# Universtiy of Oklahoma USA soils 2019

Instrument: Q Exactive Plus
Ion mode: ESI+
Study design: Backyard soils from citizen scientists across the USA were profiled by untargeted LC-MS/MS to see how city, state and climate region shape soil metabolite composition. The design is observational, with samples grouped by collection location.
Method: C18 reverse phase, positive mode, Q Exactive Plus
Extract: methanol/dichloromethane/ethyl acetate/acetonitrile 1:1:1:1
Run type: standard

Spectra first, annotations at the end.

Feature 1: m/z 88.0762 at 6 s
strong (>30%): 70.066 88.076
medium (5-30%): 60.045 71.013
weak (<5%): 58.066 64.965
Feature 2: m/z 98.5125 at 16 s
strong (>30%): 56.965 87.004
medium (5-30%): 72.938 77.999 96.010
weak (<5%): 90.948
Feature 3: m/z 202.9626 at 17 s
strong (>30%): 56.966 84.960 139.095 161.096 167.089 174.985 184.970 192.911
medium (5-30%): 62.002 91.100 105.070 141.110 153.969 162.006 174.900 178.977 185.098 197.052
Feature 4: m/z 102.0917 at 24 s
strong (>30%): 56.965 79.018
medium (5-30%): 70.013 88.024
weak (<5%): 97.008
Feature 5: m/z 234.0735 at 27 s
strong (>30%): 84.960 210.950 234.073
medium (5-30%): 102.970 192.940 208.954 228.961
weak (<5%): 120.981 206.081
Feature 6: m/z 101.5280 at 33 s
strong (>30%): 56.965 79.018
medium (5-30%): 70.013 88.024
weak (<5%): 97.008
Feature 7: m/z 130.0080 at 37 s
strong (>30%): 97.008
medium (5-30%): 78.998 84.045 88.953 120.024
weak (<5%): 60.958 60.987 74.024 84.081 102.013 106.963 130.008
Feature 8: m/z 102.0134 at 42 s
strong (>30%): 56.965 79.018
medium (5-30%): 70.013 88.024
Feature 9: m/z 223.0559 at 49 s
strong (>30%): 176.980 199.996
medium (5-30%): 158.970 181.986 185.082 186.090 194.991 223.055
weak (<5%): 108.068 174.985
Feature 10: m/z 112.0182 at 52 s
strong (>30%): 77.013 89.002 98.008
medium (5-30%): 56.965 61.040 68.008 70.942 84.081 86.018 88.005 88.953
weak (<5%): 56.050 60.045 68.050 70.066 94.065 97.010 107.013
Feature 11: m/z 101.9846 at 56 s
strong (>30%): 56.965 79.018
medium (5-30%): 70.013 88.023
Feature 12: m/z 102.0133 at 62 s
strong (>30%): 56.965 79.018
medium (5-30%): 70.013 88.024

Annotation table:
1 (88.0762): C4H10NO+; most likely C4H9NO as [M+H]+. No structure assigned.
Chance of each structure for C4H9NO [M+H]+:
- 2-(1-Aziridinyl)ethanol, OCCN1CC1 32%
- pyrrolidin-3-ol, OC1CCNC1 6%
- 3-aminobutan-2-one, CC(=O)C(C)N 5%
- something else 57%
Peaks:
- m/z 88.076 C4H10NO+ precursor
- m/z 70.066 C4H8N+ (loss of H2O)
- m/z 60.045 C2H6NO+ (loss of C2H4)
- m/z 58.066 C3H8N+ (loss of CH2O)
2 (98.5125): Unassigned.
3 (202.9626): Not annotated.
4 (102.0917): Unassigned.
5 (234.0735): Unassigned.
6 (101.5280): No confident match or formula.
7 (130.0080): No confident match or formula.
8 (102.0134): No confident match or formula.
9 (223.0559): No confident match or formula.
10 (112.0182): Not annotated.
11 (101.9846): No annotation.
12 (102.0133): No confident match or formula.
